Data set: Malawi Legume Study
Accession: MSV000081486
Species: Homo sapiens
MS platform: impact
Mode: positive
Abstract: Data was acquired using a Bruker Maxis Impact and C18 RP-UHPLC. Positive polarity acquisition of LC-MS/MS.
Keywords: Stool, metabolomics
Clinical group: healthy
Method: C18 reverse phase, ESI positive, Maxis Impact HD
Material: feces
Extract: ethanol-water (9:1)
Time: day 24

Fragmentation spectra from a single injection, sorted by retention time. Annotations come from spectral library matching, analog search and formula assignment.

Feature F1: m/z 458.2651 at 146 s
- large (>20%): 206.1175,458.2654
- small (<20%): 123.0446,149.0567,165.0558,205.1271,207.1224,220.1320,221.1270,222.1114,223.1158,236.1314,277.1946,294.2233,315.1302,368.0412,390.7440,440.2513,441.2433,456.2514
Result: Ion C25H36N3O5+, likely [M+H]+ of C25H35N3O5; structure open. Class: Phenols. Estimated probability 0.96.
Candidates for C25H35N3O5 [M+H]+, with the chance of each: O=C(CCc1ccc(O)c(O)c1)NCCCCNCCCNC(=O)CCc1cccc(O)c1 (in silico): 0.16; O=C(CCc1ccc(O)c(O)c1)NCCCCNCCCNC(=O)CCc1ccc(O)cc1 (in silico): 0.03; none of these: 0.81
Peak formulas, by exact mass: m/z 458.2654 precursor; m/z 440.2513 C25H34N3O4+ loss of H2O; m/z 294.2233 C21H28N+; m/z 277.1946 C21H25+; m/z 222.1114 C12H16NO3+; m/z 221.1270 C12H17N2O2+; m/z 220.1320 C13H18NO2+; m/z 206.1175 C12H16NO2+; m/z 165.0558 C9H9O3+; m/z 149.0567 C4H9N2O4+; m/z 123.0446 C7H7O2+

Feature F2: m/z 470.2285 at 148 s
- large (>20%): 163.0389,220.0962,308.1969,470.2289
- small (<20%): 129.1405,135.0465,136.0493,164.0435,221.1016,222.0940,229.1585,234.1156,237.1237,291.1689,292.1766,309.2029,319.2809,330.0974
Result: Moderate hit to Di-caffeoyl-spermidine, c1(O)cc(C=CC(=O)NCCCNCCCCNC(=O)C=Cc2ccc(O)c(O)c2)ccc1O; C25H31N3O6 as [M+H]+. The formula is firmer than the structure.
Peak formulas, by exact mass: m/z 470.2289 precursor; m/z 308.1969 C16H26N3O3+; m/z 291.1689 C16H23N2O3+; m/z 220.0962 C12H14NO3+; m/z 163.0389 C9H7O3+

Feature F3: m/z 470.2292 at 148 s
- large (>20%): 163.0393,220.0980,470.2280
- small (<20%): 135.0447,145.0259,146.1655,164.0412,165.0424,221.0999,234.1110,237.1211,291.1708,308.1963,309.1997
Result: Level 2: Di-caffeoyl-spermidine | C25H31N3O6 | [M+H]+ | O=C(C=Cc1ccc(O)c(O)c1)NCCCCNCCCNC(=O)C=Cc1ccc(O)c(O)c1.
Peak formulas, by exact mass: m/z 470.2280 precursor; m/z 308.1963 C16H26N3O3+; m/z 291.1708 C16H23N2O3+; m/z 234.1110 C13H16NO3+; m/z 220.0980 C12H14NO3+; m/z 163.0393 C9H7O3+ caffeoyl acylium; m/z 146.1655 C7H20N3+

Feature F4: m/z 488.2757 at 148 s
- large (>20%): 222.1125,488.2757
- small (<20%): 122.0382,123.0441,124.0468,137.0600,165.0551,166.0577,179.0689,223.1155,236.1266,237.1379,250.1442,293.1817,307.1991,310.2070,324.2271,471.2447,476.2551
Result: Composition C26H38N3O6+; not identified further. Class: Phenols. Estimated probability 0.96.
Peak formulas, by exact mass: m/z 488.2757 precursor; m/z 324.2271 C17H30N3O3+; m/z 250.1442 C14H20NO3+; m/z 237.1379 C16H17N2+; m/z 236.1266 C13H18NO3+; m/z 222.1125 C12H16NO3+; m/z 165.0551 C9H9O3+; m/z 137.0600 C8H9O2+; m/z 123.0441 C7H7O2+

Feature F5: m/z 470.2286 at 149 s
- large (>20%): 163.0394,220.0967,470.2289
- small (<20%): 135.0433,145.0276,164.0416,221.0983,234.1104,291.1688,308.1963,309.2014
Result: [M+H]+, C25H31N3O6, c1cc(C=CC(=O)NCCCCNCCCNC(=O)C=Cc2ccc(O)c(O)c2)cc(O)c1O, Di-caffeoyl-spermidine [level 2].
Peak formulas, by exact mass: m/z 470.2289 precursor; m/z 308.1963 C16H26N3O3+; m/z 291.1688 C16H23N2O3+; m/z 220.0967 C12H14NO3+; m/z 163.0394 C9H7O3+ caffeoyl acylium

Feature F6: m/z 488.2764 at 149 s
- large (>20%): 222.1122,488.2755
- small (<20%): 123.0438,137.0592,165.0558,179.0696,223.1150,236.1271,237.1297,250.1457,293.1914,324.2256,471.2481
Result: Composition C26H38N3O6+; not identified further. Class: Phenols. Estimated probability 0.96.
Peak formulas, by exact mass: m/z 488.2755 precursor; m/z 471.2481 C26H35N2O6+ loss of NH3; m/z 293.1914 C21H25O+; m/z 250.1457 C14H20NO3+; m/z 236.1271 C13H18NO3+; m/z 222.1122 C12H16NO3+; m/z 179.0696 C10H11O3+; m/z 165.0558 C9H9O3+; m/z 137.0592 C8H9O2+; m/z 123.0438 C7H7O2+

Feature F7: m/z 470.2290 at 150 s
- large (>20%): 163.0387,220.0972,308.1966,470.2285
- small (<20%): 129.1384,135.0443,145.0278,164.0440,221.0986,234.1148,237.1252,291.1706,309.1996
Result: Di-caffeoyl-spermidine, C25H31N3O6, [M+H]+, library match (level 2). SMILES O=C(C=Cc1ccc(O)c(O)c1)NCCCCNCCCNC(=O)C=Cc1ccc(O)c(O)c1.
Peak formulas, by exact mass: m/z 470.2285 precursor; m/z 308.1966 C16H26N3O3+; m/z 291.1706 C16H23N2O3+; m/z 220.0972 C12H14NO3+; m/z 163.0387 C9H7O3+ caffeoyl acylium; m/z 129.1384 C7H17N2+

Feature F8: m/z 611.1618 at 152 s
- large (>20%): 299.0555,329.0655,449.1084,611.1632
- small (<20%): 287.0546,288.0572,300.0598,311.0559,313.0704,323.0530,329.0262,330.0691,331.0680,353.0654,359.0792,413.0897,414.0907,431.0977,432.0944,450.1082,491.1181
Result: Composition C27H31O16+; not identified further. Class: Flavonoids. Estimated probability 1.00.
Peak formulas, by exact mass: m/z 611.1632 precursor; m/z 491.1181 C23H23O12+; m/z 449.1084 C21H21O11+; m/z 431.0977 C21H19O10+; m/z 359.0792 C18H15O8+; m/z 353.0654 C19H13O7+; m/z 329.0655 C17H13O7+; m/z 323.0530 C18H11O6+; m/z 313.0704 C17H13O6+; m/z 311.0559 C17H11O6+; m/z 299.0555 C16H11O6+; m/z 287.0546 C15H11O6+

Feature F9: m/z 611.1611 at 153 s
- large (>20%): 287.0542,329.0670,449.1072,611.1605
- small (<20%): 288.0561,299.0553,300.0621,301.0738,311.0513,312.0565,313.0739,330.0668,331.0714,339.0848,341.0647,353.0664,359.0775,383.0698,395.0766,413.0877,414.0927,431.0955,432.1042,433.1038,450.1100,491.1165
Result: Level 3: C27H30O16 | [M+H]+ | O=c1cc(-c2ccc(O)c(O)c2)oc2c(C3OC(CO)C(O)C(O)C3OC3OC(CO)C(O)C(O)C3O)c(O)cc(O)c12 or isomer. Compound class: Phenylpropanoids and polyketides > Flavonoids.
Peak formulas, by exact mass: m/z 611.1605 precursor; m/z 491.1165 C23H23O12+; m/z 449.1072 C21H21O11+; m/z 431.0955 C21H19O10+; m/z 413.0877 C21H17O9+; m/z 383.0698 C9H19O16+; m/z 359.0775 C18H15O8+; m/z 353.0664 C19H13O7+; m/z 341.0647 C18H13O7+; m/z 339.0848 C19H15O6+; m/z 329.0670 C17H13O7+; m/z 299.0553 C16H11O6+; m/z 287.0542 C15H11O6+

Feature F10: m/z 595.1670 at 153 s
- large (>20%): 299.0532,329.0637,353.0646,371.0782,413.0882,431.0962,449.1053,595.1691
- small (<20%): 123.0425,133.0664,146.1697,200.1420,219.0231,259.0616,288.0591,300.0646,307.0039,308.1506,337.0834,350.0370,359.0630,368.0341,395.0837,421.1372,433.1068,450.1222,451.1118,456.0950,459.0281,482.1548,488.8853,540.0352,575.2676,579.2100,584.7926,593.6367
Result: Composition C27H31O15+; not identified further. Class: Flavonoids. Estimated probability 0.99.
Peak formulas, by exact mass: m/z 595.1691 precursor; m/z 449.1053 C21H21O11+; m/z 431.0962 C21H19O10+; m/z 421.1372 C17H25O12+; m/z 413.0882 C21H17O9+; m/z 395.0837 C14H19O13+; m/z 371.0782 C19H15O8+; m/z 359.0630 C14H15O11+; m/z 353.0646 C19H13O7+; m/z 329.0637 C17H13O7+; m/z 299.0532 C16H11O6+; m/z 259.0616 C14H11O5+

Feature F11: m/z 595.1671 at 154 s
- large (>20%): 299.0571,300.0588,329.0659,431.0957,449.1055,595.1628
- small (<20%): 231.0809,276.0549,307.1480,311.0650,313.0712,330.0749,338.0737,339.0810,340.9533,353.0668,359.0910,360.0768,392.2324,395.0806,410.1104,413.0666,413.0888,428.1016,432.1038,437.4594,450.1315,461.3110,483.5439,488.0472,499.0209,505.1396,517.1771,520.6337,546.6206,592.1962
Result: Composition C27H31O15+; not identified further. Class: Flavonoids. Estimated probability 0.99.
Peak formulas, by exact mass: m/z 595.1628 precursor; m/z 449.1055 C21H21O11+; m/z 431.0957 C21H19O10+; m/z 413.0888 C21H17O9+; m/z 395.0806 C14H19O13+; m/z 353.0668 C19H13O7+; m/z 329.0659 C17H13O7+; m/z 313.0712 C17H13O6+; m/z 307.1480 C24H19+; m/z 299.0571 C16H11O6+; m/z 231.0809 C17H11O+

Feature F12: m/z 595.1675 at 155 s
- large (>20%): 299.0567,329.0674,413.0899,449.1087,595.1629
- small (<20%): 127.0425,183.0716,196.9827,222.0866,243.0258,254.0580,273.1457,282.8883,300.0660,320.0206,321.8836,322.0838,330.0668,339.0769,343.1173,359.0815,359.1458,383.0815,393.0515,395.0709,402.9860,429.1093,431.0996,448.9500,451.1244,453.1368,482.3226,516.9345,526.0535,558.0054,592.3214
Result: Composition C27H31O15+; not identified further. Class: Flavonoids. Estimated probability 0.99.
Peak formulas, by exact mass: m/z 595.1629 precursor; m/z 453.1368 C21H25O11+; m/z 451.1244 C21H23O11+; m/z 449.1087 C21H21O11+; m/z 431.0996 C21H19O10+; m/z 383.0815 C13H19O13+; m/z 359.0815 C11H19O13+; m/z 343.1173 C19H19O6+; m/z 339.0769 C8H19O14+; m/z 329.0674 C17H13O7+; m/z 299.0567 C16H11O6+

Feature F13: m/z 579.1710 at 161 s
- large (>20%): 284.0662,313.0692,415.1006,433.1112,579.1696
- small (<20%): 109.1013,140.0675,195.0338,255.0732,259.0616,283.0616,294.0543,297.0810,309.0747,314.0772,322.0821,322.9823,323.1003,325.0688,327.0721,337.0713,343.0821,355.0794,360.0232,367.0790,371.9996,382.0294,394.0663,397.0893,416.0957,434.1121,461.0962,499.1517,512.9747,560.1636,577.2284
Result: Ion C27H31O14+, likely [M+H]+ of C27H30O14; structure open. Estimated probability 1.00.
Candidates for C27H30O14 [M+H]+, with the chance of each: Vitexin-2''-O-rhamnoside, CC1OC(OC2C(c3c(O)cc(O)c4c(=O)cc(-c5ccc(O)cc5)oc34)OC(CO)C(O)C2O)C(O)C(O)C1O: 0.20; none of these: 0.80
Peak formulas, by exact mass: m/z 579.1696 precursor; m/z 461.0962 C18H21O14+; m/z 433.1112 C21H21O10+; m/z 415.1006 C21H19O9+; m/z 397.0893 C21H17O8+; m/z 367.0790 C20H15O7+; m/z 355.0794 C19H15O7+; m/z 343.0821 C18H15O7+; m/z 337.0713 C19H13O6+; m/z 327.0721 C14H15O9+; m/z 325.0688 C18H13O6+; m/z 313.0692 C17H13O6+; m/z 309.0747 C18H13O5+; m/z 297.0810 C10H17O10+; m/z 283.0616 C16H11O5+; m/z 259.0616 C14H11O5+; m/z 255.0732 C8H15O9+; m/z 109.1013 C8H13+

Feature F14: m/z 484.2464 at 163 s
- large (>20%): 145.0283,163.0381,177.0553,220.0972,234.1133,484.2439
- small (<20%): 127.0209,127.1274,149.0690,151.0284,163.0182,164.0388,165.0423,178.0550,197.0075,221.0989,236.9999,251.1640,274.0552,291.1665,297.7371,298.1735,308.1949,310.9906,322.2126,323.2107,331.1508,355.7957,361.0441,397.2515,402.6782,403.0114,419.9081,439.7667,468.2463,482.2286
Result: Composition C26H34N3O6+; not identified further. Estimated probability 1.00.
Peak formulas, by exact mass: m/z 484.2439 precursor; m/z 397.2515 C24H33N2O3+ loss of C2HNO3; m/z 323.2107 C21H27N2O+; m/z 322.2126 C17H28N3O3+; m/z 251.1640 C15H23O3+; m/z 234.1133 C13H16NO3+; m/z 220.0972 C12H14NO3+; m/z 197.0075 C8H5O6+; m/z 177.0553 C10H9O3+; m/z 163.0381 C9H7O3+; m/z 145.0283 C9H5O2+

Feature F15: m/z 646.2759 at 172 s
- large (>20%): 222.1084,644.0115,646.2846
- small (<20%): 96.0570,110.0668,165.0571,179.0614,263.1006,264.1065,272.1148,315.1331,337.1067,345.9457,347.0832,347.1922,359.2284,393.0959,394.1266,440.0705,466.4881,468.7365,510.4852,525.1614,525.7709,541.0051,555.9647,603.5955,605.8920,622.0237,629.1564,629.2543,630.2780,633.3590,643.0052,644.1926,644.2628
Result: Not annotated.

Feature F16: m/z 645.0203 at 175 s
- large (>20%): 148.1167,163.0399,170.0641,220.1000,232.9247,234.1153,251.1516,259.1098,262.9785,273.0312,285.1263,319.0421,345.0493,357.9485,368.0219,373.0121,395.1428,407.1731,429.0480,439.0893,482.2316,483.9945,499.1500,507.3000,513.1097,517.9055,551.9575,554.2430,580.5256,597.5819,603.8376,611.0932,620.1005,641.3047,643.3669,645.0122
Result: No confident match or formula.

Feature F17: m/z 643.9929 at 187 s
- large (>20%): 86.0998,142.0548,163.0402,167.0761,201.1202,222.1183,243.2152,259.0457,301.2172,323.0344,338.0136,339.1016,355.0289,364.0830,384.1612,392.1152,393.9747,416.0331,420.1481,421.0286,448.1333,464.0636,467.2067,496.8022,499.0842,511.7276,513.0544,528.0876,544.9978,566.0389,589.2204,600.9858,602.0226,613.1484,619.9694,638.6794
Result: Unassigned.

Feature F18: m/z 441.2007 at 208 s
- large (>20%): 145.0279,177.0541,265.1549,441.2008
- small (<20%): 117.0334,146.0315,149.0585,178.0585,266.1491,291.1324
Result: Formula C24H28N2O6, ion [M+H]+. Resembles Diferuloyl putrescine (COc1cc(C=CC(=O)NCCCCNC(=O)C=Cc2ccc(O)c(OC)c2)ccc1O) but not peak for peak; possibly an isomer. Compound class: Benzenoids / Phenols.
Peak formulas, by exact mass: m/z 441.2008 precursor; m/z 265.1549 C14H21N2O3+; m/z 177.0541 C10H9O3+; m/z 145.0279 C9H5O2+; m/z 117.0334 C8H5O+
